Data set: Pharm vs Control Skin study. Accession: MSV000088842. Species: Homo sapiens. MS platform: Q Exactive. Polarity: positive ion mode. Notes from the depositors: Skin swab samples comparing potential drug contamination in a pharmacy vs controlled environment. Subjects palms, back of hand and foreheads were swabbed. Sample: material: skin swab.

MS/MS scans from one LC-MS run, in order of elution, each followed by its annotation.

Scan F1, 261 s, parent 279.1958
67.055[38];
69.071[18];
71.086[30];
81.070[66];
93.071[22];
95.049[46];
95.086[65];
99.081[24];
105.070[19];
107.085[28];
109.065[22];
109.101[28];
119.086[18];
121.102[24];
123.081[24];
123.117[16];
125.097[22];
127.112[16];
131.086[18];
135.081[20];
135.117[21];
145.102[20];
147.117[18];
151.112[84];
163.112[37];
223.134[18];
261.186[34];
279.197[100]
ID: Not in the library, but it fragments like FA 18:3;O offset by -16.0313 = -CH4. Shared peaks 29, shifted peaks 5. So [M+H]+ of C17H26O3. The link is tentative.
Peak assignments: m/z 279.197 precursor | m/z 163.112 C11H15O+ | m/z 151.112 C10H15O+ | m/z 147.117 C11H15+ | m/z 145.102 C11H13+ | m/z 135.117 C10H15+ | m/z 135.081 C9H11O+ | m/z 131.086 C10H11+ | m/z 125.097 C8H13O+ | m/z 123.117 C9H15+ | m/z 121.102 C9H13+ | m/z 119.086 C9H11+ | m/z 109.101 C8H13+ | m/z 109.065 C7H9O+ | m/z 107.085 C8H11+ | m/z 105.070 C8H9+ | m/z 99.081 C6H11O+ | m/z 95.086 C7H11+ | m/z 95.049 C6H7O+ | m/z 93.071 C7H9+ | m/z 81.070 C6H9+ | m/z 71.086 C5H11+ | m/z 69.071 C5H9+ | m/z 67.055 C5H7+

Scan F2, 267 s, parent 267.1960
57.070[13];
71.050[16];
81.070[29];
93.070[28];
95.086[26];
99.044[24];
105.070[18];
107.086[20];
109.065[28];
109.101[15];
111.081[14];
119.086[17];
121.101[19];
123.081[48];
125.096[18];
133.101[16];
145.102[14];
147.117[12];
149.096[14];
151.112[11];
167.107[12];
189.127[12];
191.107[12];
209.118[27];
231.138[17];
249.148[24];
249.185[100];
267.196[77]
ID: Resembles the [M+H-2H2O]+ spectrum of FA 18:2;O3 (m/z 293.2111); the precursor differs by -C2H2. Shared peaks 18, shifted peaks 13. Ion formula C16H27O3+. The formula is firmer than the structure.
Peak assignments: m/z 267.196 precursor | m/z 249.185 C16H25O2+ (H2O lost) | m/z 151.112 C10H15O+ | m/z 149.096 C10H13O+ | m/z 147.117 C11H15+ | m/z 145.102 C11H13+ | m/z 133.101 C10H13+ | m/z 125.096 C8H13O+ | m/z 121.101 C9H13+ | m/z 119.086 C9H11+ | m/z 111.081 C7H11O+ | m/z 109.101 C8H13+ | m/z 109.065 C7H9O+ | m/z 107.086 C8H11+ | m/z 105.070 C8H9+ | m/z 95.086 C7H11+ | m/z 93.070 C7H9+ | m/z 81.070 C6H9+ | m/z 71.050 C4H7O+ | m/z 57.070 C4H9+

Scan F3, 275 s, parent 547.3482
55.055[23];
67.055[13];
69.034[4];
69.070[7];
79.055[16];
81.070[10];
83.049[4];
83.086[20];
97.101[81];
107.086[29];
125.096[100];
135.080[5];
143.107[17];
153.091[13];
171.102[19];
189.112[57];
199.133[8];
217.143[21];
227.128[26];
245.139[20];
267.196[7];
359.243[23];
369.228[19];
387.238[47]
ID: C28H51O10+; most likely C28H50O10 as [M+H]+. No structure assigned.
Peak assignments: m/z 387.238 C20H35O7+ | m/z 369.228 C20H33O6+ | m/z 359.243 C19H35O6+ | m/z 267.196 C16H27O3+ | m/z 245.139 C12H21O5+ | m/z 227.128 C12H19O4+ | m/z 217.143 C11H21O4+ | m/z 199.133 C11H19O3+ | m/z 189.112 C9H17O4+ | m/z 171.102 C9H15O3+ | m/z 153.091 C9H13O2+ | m/z 143.107 C8H15O2+ | m/z 135.080 C9H11O+ | m/z 125.096 C8H13O+ | m/z 107.086 C8H11+ | m/z 97.101 C7H13+ | m/z 83.086 C6H11+ | m/z 83.049 C5H7O+ | m/z 81.070 C6H9+ | m/z 79.055 C6H7+ | m/z 69.070 C5H9+ | m/z 69.034 C4H5O+ | m/z 67.055 C5H7+ | m/z 55.055 C4H7+

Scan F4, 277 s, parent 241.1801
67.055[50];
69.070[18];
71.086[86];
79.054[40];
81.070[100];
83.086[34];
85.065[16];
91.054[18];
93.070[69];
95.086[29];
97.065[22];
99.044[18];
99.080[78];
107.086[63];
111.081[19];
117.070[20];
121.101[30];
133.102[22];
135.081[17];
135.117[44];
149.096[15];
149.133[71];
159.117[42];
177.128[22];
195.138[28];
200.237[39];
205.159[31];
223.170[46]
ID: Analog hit: 8-hydroxy-8-(3-octyloxiran-2-yl)octanoic acid | CCCCCCCCC1OC1C(O)CCCCCCC(=O)O | [M+H-H2O]+ | delta -56.0626 | -C4H8. (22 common, 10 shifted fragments) Ion formula C14H25O3+. The link is tentative.
Peak assignments: m/z 223.170 C14H23O2+ (H2O lost) | m/z 205.159 C14H21O+ (2 H2O lost) | m/z 159.117 C12H15+ (C2H10O3 lost) | m/z 149.133 C11H17+ (C3H8O3 lost) | m/z 135.117 C10H15+ | m/z 121.101 C9H13+ | m/z 117.070 C9H9+ | m/z 111.081 C7H11O+ | m/z 107.086 C8H11+ | m/z 99.080 C6H11O+ | m/z 97.065 C6H9O+ | m/z 95.086 C7H11+ | m/z 93.070 C7H9+ | m/z 91.054 C7H7+ | m/z 85.065 C5H9O+ | m/z 83.086 C6H11+ | m/z 81.070 C6H9+ | m/z 79.054 C6H7+ | m/z 71.086 C5H11+ | m/z 69.070 C5H9+ | m/z 67.055 C5H7+

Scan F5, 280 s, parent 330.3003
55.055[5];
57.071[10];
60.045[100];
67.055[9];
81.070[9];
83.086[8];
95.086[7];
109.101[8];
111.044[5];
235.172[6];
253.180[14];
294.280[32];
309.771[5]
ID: C19H40NO3+; most likely C19H39NO3 as [M+H]+. No structure assigned.
Peak assignments: m/z 294.280 C19H36NO+ (2 H2O lost) | m/z 111.044 C6H7O2+ | m/z 109.101 C8H13+ | m/z 95.086 C7H11+ | m/z 83.086 C6H11+ | m/z 81.070 C6H9+ | m/z 67.055 C5H7+ | m/z 60.045 C2H6NO+ | m/z 57.071 C4H9+ | m/z 55.055 C4H7+
Possible structures for C19H39NO3 [M+H]+ (probability): Penaresidin A, CCC(C)C(O)CCCCCCCCCCC1NC(CO)C1O: 0.06 | CCC(C)CC(O)CCCCCCCCCC1NC(CO)C1O: 0.04 | other: 0.90
